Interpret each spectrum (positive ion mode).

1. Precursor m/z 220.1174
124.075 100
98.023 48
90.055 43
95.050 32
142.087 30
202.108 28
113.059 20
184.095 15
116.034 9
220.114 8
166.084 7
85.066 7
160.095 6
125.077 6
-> [M+H]+ of C9H17NO5. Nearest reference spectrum pantothenic acid, C(CC(=O)O)NC(=O)C(O)C(C)(C)CO; the fit is partial, so an isomer is as likely. Compound class: Organic oxygen compounds > Organooxygen compounds. Retention time: 0.7 min.
Peak formulas, by exact mass: 202.108 C9H16NO4+ (H2O lost); 184.095 C9H14NO3+ (2 H2O lost); 142.087 C7H12NO2+ (C2H6O3 lost); 124.075 C7H10NO+ (C2H8O4 lost); 116.034 C4H6NO3+ (C5H12O2 lost); 98.023 C4H4NO2+ (C5H14O3 lost); 95.050 C6H7O+ (C3H11NO4 lost); 90.055 C3H8NO2+ (C6H10O3 lost); 85.066 C5H9O+ (C4H9NO4 lost)

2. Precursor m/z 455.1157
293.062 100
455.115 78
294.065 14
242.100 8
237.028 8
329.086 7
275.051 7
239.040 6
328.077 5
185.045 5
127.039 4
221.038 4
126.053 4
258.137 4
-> Ion C18H24NaO12+, likely [M+Na]+ of C18H24O12; structure open. (p = 0.94). Retention time: 0.7 min.
Structure candidates for C18H24O12 [M+Na]+, most likely first: Griselinoside, COC(=O)C1=COC(OC2OC(CO)C(O)C(O)C2O)C2C(C(=O)OC)CC(=O)C12: 0.24; Asperulosidic acid, CC(=O)OCC1=CC(O)C2C(C(=O)O)=COC(OC3OC(CO)C(O)C(O)C3O)C12: 0.08; something else: 0.68
Peak formulas, by exact mass: 455.115 C18H24NaO12+ precursor; 293.062 C12H14NaO7+ (C6H10O5 lost); 275.051 C12H12NaO6+ (C6H12O6 lost); 185.045 C8H9O5+; 127.039 C6H7O3+

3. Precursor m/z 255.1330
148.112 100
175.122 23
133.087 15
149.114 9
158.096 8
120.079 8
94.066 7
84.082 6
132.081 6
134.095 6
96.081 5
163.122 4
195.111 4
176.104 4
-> Ion C12H19N2O4+, likely [M+H]+ of C12H18N2O4; structure open. (p = 0.90). Retention time: 0.8 min.
Structure candidates for C12H18N2O4 [M+H]+, most likely first: pyrraline, NC(CCCCn1c(C=O)ccc1CO)C(=O)O: 0.30; something else: 0.70
Peak formulas, by exact mass: 175.122 C11H15N2+ (CH4O4 lost); 163.122 C10H15N2+ (C2H4O4 lost); 158.096 C11H12N+ (CH7NO4 lost); 148.112 C10H14N+ (C2H5NO4 lost); 134.095 C9H12N+ (C3H7NO4 lost); 133.087 C6H13O3+ (C6H6N2O lost); 132.081 C9H10N+ (C3H9NO4 lost); 96.081 C6H10N+ (C6H9NO4 lost); 94.066 C6H8N+ (C6H11NO4 lost); 84.082 C5H10N+ (C7H9NO4 lost)

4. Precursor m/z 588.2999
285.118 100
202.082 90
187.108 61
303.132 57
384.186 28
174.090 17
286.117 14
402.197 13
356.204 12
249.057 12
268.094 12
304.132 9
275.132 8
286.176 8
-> Ion C24H42N7O10+, likely [M+H]+ of C24H41N7O10; structure open. Likely class: Carboxylic acids and derivatives. (p = 0.94). Retention time: 1.0 min.
Peak formulas, by exact mass: 187.108 C8H15N2O3+

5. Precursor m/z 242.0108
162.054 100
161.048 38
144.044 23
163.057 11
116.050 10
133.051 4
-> Ion C9H8NO5S+, likely [M+H]+ of C9H7NO5S; structure open. (p = 0.98). Retention time: 1.9 min.
Structure candidates for C9H7NO5S [M+H]+, most likely first: (2-oxo-1H-quinolin-8-yl) hydrogen sulfate, O=c1ccc2cccc(OS(=O)(=O)O)c2[nH]1: 0.24; (8-hydroxyquinolin-5-yl) hydrogen sulfate, O=S(=O)(O)Oc1ccc(O)c2ncccc12: 0.10; 2,8-Quinolinediol 2-sulfate, O=S(=O)(O)Oc1ccc2cccc(O)c2n1: 0.03; something else: 0.63
Peak formulas, by exact mass: 162.054 C9H8NO2+ (SO3 lost); 144.044 C9H6NO+ (H2O4S lost); 116.050 C8H6N+ (CH2O5S lost)

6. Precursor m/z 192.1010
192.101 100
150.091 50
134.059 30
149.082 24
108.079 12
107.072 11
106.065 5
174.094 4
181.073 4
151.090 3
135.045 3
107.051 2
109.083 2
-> Ion formula C11H14NO2+; adduct and structure open. Likely class: Pyridines and derivatives. (p = 1.00). Retention time: 2.7 min.
Peak formulas, by exact mass: 192.101 C11H14NO2+ precursor; 150.091 C9H12NO+ (C2H2O lost); 135.045 C8H7O2+ (C3H7N lost); 134.059 C8H8NO+ (C3H6O lost); 108.079 C7H10N+ (C4H4O2 lost); 107.051 C7H7O+ (C4H7NO lost); 106.065 C7H8N+ (C4H6O2 lost)

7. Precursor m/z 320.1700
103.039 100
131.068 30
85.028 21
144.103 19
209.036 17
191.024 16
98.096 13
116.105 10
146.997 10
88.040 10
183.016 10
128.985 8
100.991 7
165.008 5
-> Ion C14H26NO7+, likely [M+H]+ of C14H25NO7; structure open. (p = 0.94). Retention time: 2.9 min.
Peak formulas, by exact mass: 144.103 C7H14NO2+ (C7H12O5 lost); 131.068 C6H11O3+ (C8H15NO4 lost); 103.039 C4H7O3+; 98.096 C6H12N+; 88.040 C3H6NO2+; 85.028 C4H5O2+

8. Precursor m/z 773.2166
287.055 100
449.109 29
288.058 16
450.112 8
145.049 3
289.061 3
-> Ion formula C33H41O21+; adduct and structure open. Likely class: Flavonoids. (p = 1.00). Retention time: 2.9 min.
Peak formulas, by exact mass: 449.109 C21H21O11+; 287.055 C15H11O6+

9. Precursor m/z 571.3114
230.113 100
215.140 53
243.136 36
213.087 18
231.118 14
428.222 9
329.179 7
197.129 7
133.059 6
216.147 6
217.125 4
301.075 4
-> Ion C25H43N6O9+, likely [M+H]+ of C25H42N6O9; structure open. Likely class: Polypeptides. (p = 0.99). Retention time: 3.0 min.
Structure candidates for C25H42N6O9 [M+H]+, most likely first: CCC(C)C(NC(=O)C(N)CCC(=O)O)C(=O)NC(C(=O)N1CCCC1C(=O)NC(CC(N)=O)C(=O)O)C(C)C: 0.49; something else: 0.51
Peak formulas, by exact mass: 230.113 C9H16N3O4+; 217.125 C14H17O2+; 215.140 C10H19N2O3+; 197.129 C10H17N2O2+

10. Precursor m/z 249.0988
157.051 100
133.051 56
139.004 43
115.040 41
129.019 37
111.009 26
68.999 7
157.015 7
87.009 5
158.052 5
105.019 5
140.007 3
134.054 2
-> Ion C10H17O7+, likely [M+H]+ of C10H16O7; structure open. Likely class: Carboxylic acids and derivatives. (p = 1.00). Retention time: 3.6 min.
Structure candidates for C10H16O7 [M+H]+, most likely first: 5-ethoxy-3-ethoxycarbonyl-3-hydroxy-5-oxopentanoic acid, CCOC(=O)CC(O)(CC(=O)O)C(=O)OCC: 0.18; CCOC(=O)CC(O)(CC(=O)OCC)C(=O)O: 0.12; 2-ethoxy-2-(2-ethoxy-2-oxoethyl)butanedioic acid, CCOC(=O)CC(CC(=O)O)(OCC)C(=O)O: 0.03; something else: 0.67
Peak formulas, by exact mass: 157.051 C7H9O4+ (C3H8O3 lost); 133.051 C5H9O4+ (C5H8O3 lost); 129.019 C5H5O4+ (C5H12O3 lost); 115.040 C5H7O3+ (C5H10O4 lost); 111.009 C5H3O3+ (C5H14O4 lost); 105.019 C3H5O4+ (C7H12O3 lost); 87.009 C3H3O3+ (C7H14O4 lost); 68.999 C3HO2+ (C7H16O5 lost)

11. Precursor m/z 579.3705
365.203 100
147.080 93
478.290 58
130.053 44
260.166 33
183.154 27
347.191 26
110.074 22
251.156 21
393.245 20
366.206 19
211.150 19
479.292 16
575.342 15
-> Unassigned. Retention time: 4.8 min.

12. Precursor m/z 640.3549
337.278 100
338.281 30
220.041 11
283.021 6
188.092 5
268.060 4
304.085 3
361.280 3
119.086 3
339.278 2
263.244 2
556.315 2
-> Ion formula C29H55NO12P+; adduct and structure open. Likely class: Glycerophospholipids. (p = 1.00). Retention time: 6.5 min.
Peak formulas, by exact mass: 188.092 C8H14NO4+

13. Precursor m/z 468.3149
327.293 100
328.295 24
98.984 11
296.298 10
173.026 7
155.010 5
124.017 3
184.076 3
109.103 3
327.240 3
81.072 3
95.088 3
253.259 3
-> Ion formula C22H47NO7P+; adduct and structure open. Likely class: Glycerophospholipids. (p = 1.00). Retention time: 7.3 min.
Peak formulas, by exact mass: 327.293 C20H39O3+ (C2H8NO4P lost); 296.298 C19H38NO+ (C3H9O6P lost); 155.010 C3H8O5P+; 98.984 H4O4P+

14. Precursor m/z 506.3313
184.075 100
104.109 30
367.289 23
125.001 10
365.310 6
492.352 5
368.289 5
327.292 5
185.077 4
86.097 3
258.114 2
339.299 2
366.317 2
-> Ion formula C25H49NO7P+; adduct and structure open. Likely class: Glycerophospholipids. (p = 0.99). Retention time: 7.3 min.
Peak formulas, by exact mass: 368.289 C18H43NO4P+ (C7H6O3 lost); 367.289 C22H39O4+ (C3H10NO3P lost); 125.001 C2H6O4P+; 104.109 C5H14NO+

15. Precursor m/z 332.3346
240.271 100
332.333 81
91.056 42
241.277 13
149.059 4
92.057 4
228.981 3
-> Benzyl-dimethyl-tetradecylammonium, CCCCCCCCCCCCCC[N+](C)(C)Cc1ccccc1 or a close isomer (C23H42N, [M]+). Likely class: Benzene and substituted derivatives. (p = 0.97). Retention time: 7.6 min.
Structure candidates for C23H42N [M]+, most likely first: Benzyl-dimethyl-tetradecylammonium, CCCCCCCCCCCCCC[N+](C)(C)Cc1ccccc1: 0.97; something else: 0.03
Peak formulas, by exact mass: 332.333 C23H42N+ precursor; 240.271 C16H34N+ (C7H8 lost); 91.056 C7H7+

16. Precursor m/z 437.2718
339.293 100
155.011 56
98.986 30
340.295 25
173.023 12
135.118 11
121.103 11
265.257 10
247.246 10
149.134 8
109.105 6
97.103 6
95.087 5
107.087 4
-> Ion C21H42O7P+, likely [M+H]+ of C21H41O7P; structure open. Likely class: Glycerophospholipids. (p = 1.00). Retention time: 7.6 min.
Peak formulas, by exact mass: 339.293 C21H39O3+ (H3PO4 lost); 149.134 C11H17+; 135.118 C10H15+; 107.087 C8H11+; 98.986 H4O4P+; 97.103 C7H13+; 95.087 C7H11+

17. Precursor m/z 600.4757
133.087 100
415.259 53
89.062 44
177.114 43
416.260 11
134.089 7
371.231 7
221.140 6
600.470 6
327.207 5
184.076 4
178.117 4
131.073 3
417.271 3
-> Ion formula C30H66NO10+; adduct and structure open. Likely class: Organooxygen compounds. (p = 1.00). Retention time: 7.7 min.
Peak formulas, by exact mass: 600.470 C30H66NO10+ precursor; 371.231 C16H35O9+; 221.140 C10H21O5+; 184.076 C12H10NO+; 133.087 C6H13O3+; 89.062 C4H9O2+

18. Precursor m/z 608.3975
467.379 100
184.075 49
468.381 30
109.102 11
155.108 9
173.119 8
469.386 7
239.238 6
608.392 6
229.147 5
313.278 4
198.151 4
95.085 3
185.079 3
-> Ion formula C30H59NO9P+; adduct and structure open. Likely class: Glycerophospholipids. (p = 1.00). Retention time: 8.0 min.
Peak formulas, by exact mass: 608.392 C30H59NO9P+ precursor; 467.379 C28H51O5+ (C2H8NO4P lost); 239.238 C16H31O+; 173.119 C9H17O3+; 155.108 C9H15O2+; 109.102 C8H13+

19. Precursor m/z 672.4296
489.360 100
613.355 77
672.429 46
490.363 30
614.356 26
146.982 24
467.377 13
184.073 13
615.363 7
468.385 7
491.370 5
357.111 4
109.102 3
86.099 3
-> [M+Na]+ of PC 25:1;O, C33H64NO9P. (p = 0.98). Retention time: 8.0 min.
Peak formulas, by exact mass: 672.429 C33H64NNaO9P+ precursor; 615.363 C30H57NaO9P+ (C3H7N lost)

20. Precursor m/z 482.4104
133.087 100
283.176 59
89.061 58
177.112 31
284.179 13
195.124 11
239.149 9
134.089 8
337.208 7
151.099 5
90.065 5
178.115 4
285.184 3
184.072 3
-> Ion C25H56NO7+, likely [M+NH4]+ of C25H52O7; structure open. Likely class: Organooxygen compounds. (p = 0.97). Retention time: 8.1 min.
Structure candidates for C25H52O7 [M+NH4]+, most likely first: CCCCCCCCCCCCCOCCOCCOCCOCCOCCOCCO: 0.50; something else: 0.50
Peak formulas, by exact mass: 283.176 C12H27O7+ (C13H29N lost); 239.149 C10H23O6+; 195.124 C8H19O5+

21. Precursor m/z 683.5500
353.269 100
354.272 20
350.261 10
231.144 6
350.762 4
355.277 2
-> Ion formula C38H76NaO8+; adduct and structure open. (p = 0.99). Retention time: 8.4 min.

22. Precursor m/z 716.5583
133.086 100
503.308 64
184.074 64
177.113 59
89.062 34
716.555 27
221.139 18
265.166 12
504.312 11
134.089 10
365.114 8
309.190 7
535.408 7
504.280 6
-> [M+H]+ of PC O-32:2, C40H78NO7P (rule-based lipid annotation). Only the total of carbons and double bonds is known. Retention time: 8.4 min.
Peak formulas, by exact mass: 716.555 C40H79NO7P+ precursor; 535.408 C29H60O6P+ (C11H19NO lost); 503.308 C26H48O7P+

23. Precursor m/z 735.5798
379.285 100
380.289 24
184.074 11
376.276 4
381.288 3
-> Ion formula C42H80NaO8+; adduct and structure open. Likely class: Glycerolipids. (p = 0.95). Retention time: 8.5 min.

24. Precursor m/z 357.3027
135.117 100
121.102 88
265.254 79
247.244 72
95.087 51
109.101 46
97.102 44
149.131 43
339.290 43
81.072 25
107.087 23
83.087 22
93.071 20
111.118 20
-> Lipid MG 18:1 (C21H40O4, [M+H]+), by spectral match. The chain is known only by its carbons and double bonds. Class: monoacylglycerol. Retention time: 8.6 min.
Peak formulas, by exact mass: 339.290 C21H39O3+ (H2O lost); 265.254 C18H33O+ (C3H8O3 lost); 247.244 C18H31+ (C3H10O4 lost); 149.131 C11H17+; 135.117 C10H15+; 121.102 C9H13+; 111.118 C8H15+; 109.101 C8H13+; 107.087 C8H11+; 97.102 C7H13+; 95.087 C7H11+; 93.071 C7H9+; 83.087 C6H11+; 81.072 C6H9+

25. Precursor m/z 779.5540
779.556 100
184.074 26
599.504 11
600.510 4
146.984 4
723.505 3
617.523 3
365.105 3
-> No annotation. Retention time: 8.8 min.

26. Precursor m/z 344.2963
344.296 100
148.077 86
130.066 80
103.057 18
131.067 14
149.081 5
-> Ion formula C23H38NO+; adduct and structure open. (p = 0.99). Retention time: 9.0 min.
Structure candidates for C23H37NO [M+H]+, most likely first: CCCCCCCCCCCCCCNC(=O)C=Cc1ccccc1 (in silico): 0.10; CCCCCCCCCCCCCC[N+]([O-])=CC=Cc1ccccc1 (in silico): 0.08; something else: 0.82
Peak formulas, by exact mass: 344.296 C23H38NO+ precursor; 148.077 C9H10NO+ (C14H28 lost); 130.066 C9H8N+

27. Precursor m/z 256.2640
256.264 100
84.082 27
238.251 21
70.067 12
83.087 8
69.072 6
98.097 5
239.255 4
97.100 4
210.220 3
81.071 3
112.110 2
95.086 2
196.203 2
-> Ion formula C16H34NO+; adduct and structure open. (p = 1.00). Retention time: 9.3 min.
Peak formulas, by exact mass: 256.264 C16H34NO+ precursor; 238.251 C16H32N+ (H2O lost); 210.220 C14H28N+ (C2H6O lost); 98.097 C6H12N+ (C10H22O lost); 97.100 C7H13+ (C9H21NO lost); 95.086 C7H11+ (C9H23NO lost); 84.082 C5H10N+ (C11H24O lost); 83.087 C6H11+ (C10H23NO lost); 81.071 C6H9+ (C10H25NO lost); 70.067 C4H8N+ (C12H26O lost)

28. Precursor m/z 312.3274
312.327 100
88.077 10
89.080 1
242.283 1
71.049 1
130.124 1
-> Ion C20H42NO+, likely [M+H]+ of C20H41NO; structure open. (p = 0.99). Retention time: 9.4 min.
Structure candidates for C20H41NO [M+H]+, most likely first: N-hexadecylbutanamide, CCCCCCCCCCCCCCCCNC(=O)CCC: 0.21; N-hexadecyl-2-methylpropanamide, CCCCCCCCCCCCCCCCNC(=O)C(C)C: 0.03; something else: 0.76
Peak formulas, by exact mass: 312.327 C20H42NO+ precursor; 242.283 C16H36N+ (C4H6O lost); 130.124 C7H16NO+ (C13H26 lost); 88.077 C4H10NO+; 71.049 C4H7O+

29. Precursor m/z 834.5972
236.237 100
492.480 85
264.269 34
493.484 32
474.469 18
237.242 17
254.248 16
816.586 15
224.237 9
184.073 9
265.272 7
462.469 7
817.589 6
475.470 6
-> Ion C44H84NO13+, likely [M+H]+ of C44H83NO13; structure open. Likely class: Sphingolipids. (p = 0.99). Retention time: 9.5 min.
Peak formulas, by exact mass: 816.586 C44H82NO12+ (H2O lost); 492.480 C32H62NO2+; 474.469 C32H60NO+; 462.469 C31H60NO+; 264.269 C18H34N+; 254.248 C16H32NO+; 236.237 C16H30N+; 224.237 C15H30N+

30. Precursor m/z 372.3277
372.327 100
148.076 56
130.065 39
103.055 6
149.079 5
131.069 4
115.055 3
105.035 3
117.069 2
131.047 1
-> Ion C25H42NO+, likely [M+H]+ of C25H41NO; structure open. (p = 0.82). Retention time: 9.6 min.
Structure candidates for C25H41NO [M+H]+, most likely first: N-hexadecyl-3-phenylprop-2-enamide, CCCCCCCCCCCCCCCCNC(=O)C=Cc1ccccc1: 0.21; CCCCCCCCCCCCCCCC[N+]([O-])=CC=Cc1ccccc1 (in silico): 0.15; something else: 0.64
Peak formulas, by exact mass: 372.327 C25H42NO+ precursor; 148.076 C9H10NO+; 130.065 C9H8N+; 115.055 C9H7+; 105.035 C7H5O+; 103.055 C8H7+

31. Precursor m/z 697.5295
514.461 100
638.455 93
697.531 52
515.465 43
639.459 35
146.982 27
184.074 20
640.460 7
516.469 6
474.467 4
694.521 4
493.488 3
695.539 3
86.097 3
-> [M+Na]+ of SM 32:1;O2, C37H75N2O6P. (p = 0.94). Retention time: 9.8 min.
Peak formulas, by exact mass: 697.531 C37H75N2NaO6P+ precursor; 638.455 C34H66NNaO6P+ (C3H9N lost)

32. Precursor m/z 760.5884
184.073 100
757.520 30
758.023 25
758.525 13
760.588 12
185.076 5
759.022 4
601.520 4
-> Lipid: PC 34:1 (C42H82NO8P, [M+H]+). Sum composition; the individual chains are not resolved. Retention time: 9.9 min.
Peak formulas, by exact mass: 760.588 C42H83NO8P+ precursor; 184.073 C5H15NO4P+

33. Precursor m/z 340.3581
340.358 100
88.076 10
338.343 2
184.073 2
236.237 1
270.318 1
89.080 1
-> Ion C22H46NO+, likely [M+H]+ of C22H45NO; structure open. (p = 0.97). Retention time: 10.0 min.
Structure candidates for C22H45NO [M+H]+, most likely first: N-octadecylbutanamide, CCCCCCCCCCCCCCCCCCNC(=O)CCC: 0.11; 4-octadecylmorpholine, CCCCCCCCCCCCCCCCCCN1CCOCC1: 0.06; 2-methyl-N-octadecylpropanamide, CCCCCCCCCCCCCCCCCCNC(=O)C(C)C: 0.03; something else: 0.80
Peak formulas, by exact mass: 340.358 C22H46NO+ precursor; 270.318 C18H40N+ (C4H6O lost); 88.076 C4H10NO+

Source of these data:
Source given for the study: food metagenome
Mass spectrometer: maXis
Study design: Untargeted metabolomics of a plate of diverse complex foods from the Global FoodOmics project, extracted with ethanol. The runs cover many different foods with no controlled comparison, plus solvent blanks and a standard mix.
Preparation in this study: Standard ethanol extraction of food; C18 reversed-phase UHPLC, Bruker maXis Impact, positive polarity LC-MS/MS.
Material: Cucumber_cooked_fat_added_in_cooking
Extract: ethanol
Method: C18 RP-UHPLC, maXis Impact, positive LC-MS/MS
Project: GFOP - Food - Plate13 complex
